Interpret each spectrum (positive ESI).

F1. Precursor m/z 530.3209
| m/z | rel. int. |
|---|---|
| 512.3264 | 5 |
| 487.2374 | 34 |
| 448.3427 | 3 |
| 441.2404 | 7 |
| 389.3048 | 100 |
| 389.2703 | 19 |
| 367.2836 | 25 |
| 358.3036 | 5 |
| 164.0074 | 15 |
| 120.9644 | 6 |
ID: [M+H]+ of LPE 22:4, C27H48NO7P (rule-based lipid annotation). Observed at 108 s.

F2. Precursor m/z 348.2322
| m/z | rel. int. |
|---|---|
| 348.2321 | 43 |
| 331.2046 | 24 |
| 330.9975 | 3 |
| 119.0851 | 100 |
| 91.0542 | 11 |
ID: Main product ions: 331.2046 C24H27O+, 119.0851 C9H11+, 91.0542 C7H7+. Likely formula C24H26O ([M+NH4]+, ion C24H30NO+). Confidence 0.90. Observed at 119 s.
Possible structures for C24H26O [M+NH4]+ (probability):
  2,4-Bis(1-methyl-1-phenylethyl)phenol, CC(C)(c1ccccc1)c1ccc(O)c(C(C)(C)c2ccccc2)c1 18%
  3,5-bis(2-phenylpropan-2-yl)phenol, CC(C)(c1ccccc1)c1cc(O)cc(C(C)(C)c2ccccc2)c1 3%
  something else 79%

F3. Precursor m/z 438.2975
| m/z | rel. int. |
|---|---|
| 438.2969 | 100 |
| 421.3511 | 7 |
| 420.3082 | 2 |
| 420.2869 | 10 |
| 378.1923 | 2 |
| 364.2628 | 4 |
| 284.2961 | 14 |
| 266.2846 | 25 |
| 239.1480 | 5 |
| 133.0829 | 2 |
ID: Fragment formulas: 420.2869 C21H43NO5P+, 284.2961 C18H38NO+, 266.2846 C18H36N+. Lipid LPE O-16:1 (C21H44NO6P, [M+H]+); chains and positions are not fixed. Confidence 0.90. Observed at 120 s.

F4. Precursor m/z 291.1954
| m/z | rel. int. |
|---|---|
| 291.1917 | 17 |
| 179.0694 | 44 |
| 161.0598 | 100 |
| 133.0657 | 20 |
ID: Main product ions: 179.0694 C10H11O3+, 161.0598 C10H9O2+, 133.0657 C9H9O+. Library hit: Octinoxate; C18H26O3; [M+H]+; CCCCC(CC)COC(=O)C=Cc1ccc(OC)cc1. Isomers are not excluded. Compound class: Phenylpropanoids and polyketides > Cinnamic acids and derivatives. Observed at 132 s.

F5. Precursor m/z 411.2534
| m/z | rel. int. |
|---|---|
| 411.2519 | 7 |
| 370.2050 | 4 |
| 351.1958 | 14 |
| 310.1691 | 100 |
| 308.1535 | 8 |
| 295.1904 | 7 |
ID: Not annotated. Observed at 132 s.

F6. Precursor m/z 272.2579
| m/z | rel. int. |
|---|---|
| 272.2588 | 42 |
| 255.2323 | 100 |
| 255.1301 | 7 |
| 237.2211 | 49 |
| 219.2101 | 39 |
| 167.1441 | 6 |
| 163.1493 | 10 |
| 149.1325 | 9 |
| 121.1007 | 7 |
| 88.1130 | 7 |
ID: Fragment formulas: 255.2323 C16H31O2+, 237.2211 C16H29O+, 219.2101 C16H27+. The ion is C16H34NO2+. Confidence 1.00. Observed at 145 s.

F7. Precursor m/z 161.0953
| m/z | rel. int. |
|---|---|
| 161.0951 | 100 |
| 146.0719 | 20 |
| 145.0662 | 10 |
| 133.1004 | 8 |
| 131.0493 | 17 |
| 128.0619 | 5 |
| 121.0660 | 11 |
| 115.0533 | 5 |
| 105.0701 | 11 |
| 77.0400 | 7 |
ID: The ion is C11H13O+. Confidence 1.00. Observed at 153 s.

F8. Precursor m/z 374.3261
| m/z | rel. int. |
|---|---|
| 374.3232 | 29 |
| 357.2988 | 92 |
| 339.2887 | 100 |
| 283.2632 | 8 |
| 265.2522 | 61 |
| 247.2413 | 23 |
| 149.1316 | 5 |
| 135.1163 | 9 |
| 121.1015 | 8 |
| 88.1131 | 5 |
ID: The ion is C21H44NO4+. Likely class: Glycerolipids. Confidence 1.00. Observed at 164 s.

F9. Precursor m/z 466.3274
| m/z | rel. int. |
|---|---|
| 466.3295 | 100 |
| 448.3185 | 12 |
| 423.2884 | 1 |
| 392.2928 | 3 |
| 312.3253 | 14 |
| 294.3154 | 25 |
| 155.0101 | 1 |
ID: Peaks explained: 312.3253 C20H42NO+, 294.3154 C20H40N+. Likely formula C23H48NO6P ([M+H]+, ion C23H49NO6P+). Likely class: Glycerophospholipids. Confidence 0.98. Observed at 171 s.

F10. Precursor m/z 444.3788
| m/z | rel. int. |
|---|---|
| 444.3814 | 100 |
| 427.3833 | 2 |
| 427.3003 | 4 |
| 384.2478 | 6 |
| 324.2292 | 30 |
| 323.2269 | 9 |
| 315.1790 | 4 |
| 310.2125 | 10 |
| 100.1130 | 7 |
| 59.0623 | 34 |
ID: No annotation. Observed at 182 s.

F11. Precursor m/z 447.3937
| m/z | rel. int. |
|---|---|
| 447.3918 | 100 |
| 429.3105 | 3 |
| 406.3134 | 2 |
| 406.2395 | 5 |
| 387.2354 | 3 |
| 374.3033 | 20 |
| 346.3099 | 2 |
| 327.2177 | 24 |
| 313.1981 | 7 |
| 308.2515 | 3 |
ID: No annotation. Observed at 189 s.

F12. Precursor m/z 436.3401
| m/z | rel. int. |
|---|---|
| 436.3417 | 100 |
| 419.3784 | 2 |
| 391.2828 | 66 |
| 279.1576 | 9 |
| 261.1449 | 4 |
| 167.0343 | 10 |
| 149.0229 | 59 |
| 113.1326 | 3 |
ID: Likely formula C26H42O4 ([M+NH4]+, ion C26H46NO4+). Likely class: Benzene and substituted derivatives. Confidence 0.94. Observed at 224 s.

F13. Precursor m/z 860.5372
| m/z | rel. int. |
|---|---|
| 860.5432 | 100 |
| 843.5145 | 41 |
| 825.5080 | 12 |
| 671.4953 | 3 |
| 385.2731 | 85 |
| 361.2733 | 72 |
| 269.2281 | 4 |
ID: Fragment formulas: 843.5145 C48H76O10P+, 361.2733 C23H37O3+. Best ion formula, uncertain: C48H79NO10P+. Observed at 267 s.

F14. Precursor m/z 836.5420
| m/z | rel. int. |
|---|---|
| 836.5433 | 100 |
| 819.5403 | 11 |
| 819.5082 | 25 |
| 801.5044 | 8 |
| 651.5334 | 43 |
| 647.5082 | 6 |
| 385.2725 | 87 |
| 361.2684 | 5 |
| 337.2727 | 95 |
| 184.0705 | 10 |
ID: PS 40:6, C46H78NO10P, [M+H]+; phosphatidylserine by its class-specific fragments. Observed at 269 s.

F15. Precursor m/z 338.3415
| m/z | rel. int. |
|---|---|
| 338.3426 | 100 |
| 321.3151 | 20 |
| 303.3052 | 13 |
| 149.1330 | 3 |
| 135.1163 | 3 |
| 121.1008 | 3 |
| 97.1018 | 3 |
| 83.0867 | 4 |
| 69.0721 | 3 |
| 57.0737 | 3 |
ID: Assigned ions: 321.3151 C22H41O+, 303.3052 C22H39+, 97.1018 C7H13+. The ion is C22H44NO+. Likely class: Fatty Acyls. Confidence 1.00. Observed at 270 s.

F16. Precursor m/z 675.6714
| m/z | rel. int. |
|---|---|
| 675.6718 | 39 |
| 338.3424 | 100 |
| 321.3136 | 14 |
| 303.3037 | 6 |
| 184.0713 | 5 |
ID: Fragment formulas: 338.3424 C22H44NO+, 321.3136 C22H41O+, 303.3037 C22H39+. The ion is C44H87N2O2+. Likely class: Fatty Acyls. Confidence 0.98. Observed at 271 s.

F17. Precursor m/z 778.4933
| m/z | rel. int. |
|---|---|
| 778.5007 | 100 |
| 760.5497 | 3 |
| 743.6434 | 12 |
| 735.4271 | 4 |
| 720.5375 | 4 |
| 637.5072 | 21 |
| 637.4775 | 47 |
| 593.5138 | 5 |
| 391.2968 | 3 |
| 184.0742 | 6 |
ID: No confident match or formula. Observed at 272 s.

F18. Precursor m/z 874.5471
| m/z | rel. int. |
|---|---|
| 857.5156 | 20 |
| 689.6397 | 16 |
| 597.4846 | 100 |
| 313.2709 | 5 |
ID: Lipid: PI 36:5 (C45H77O13P, [M+NH4]+). Observed at 285 s.

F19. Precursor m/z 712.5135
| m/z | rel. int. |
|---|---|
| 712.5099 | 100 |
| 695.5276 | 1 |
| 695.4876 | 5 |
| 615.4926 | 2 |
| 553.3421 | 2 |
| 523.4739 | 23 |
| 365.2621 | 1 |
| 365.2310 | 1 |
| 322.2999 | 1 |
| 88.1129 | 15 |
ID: Fragments: 695.4876 C36H72O10P+, 523.4739 C33H63O4+, 88.1129 C5H14N+. Precursor ion composition C36H75NO10P+; no structure assigned. Observed at 297 s.

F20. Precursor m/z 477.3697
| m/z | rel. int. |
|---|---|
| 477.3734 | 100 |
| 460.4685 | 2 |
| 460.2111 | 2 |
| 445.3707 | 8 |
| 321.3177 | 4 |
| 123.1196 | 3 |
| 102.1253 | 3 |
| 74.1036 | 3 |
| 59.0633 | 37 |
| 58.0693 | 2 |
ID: Unknown. Observed at 299 s.

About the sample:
Organism: Mus musculus
Study design: Lipidomics of plasma, kidney, sciatic nerve and retina from control (db/m) and diabetic (db/db) mice. The study compares diabetic with control animals within each tissue to look at microvascular complications.
Run details: health: diabetic; genotype: db/db; enos background: +/+; material: retina
Study: Metabolomics Workbench ST000672 - GNPS - Diabetic Microvascular Plasma/Tissue Comparison (part II)
Accession: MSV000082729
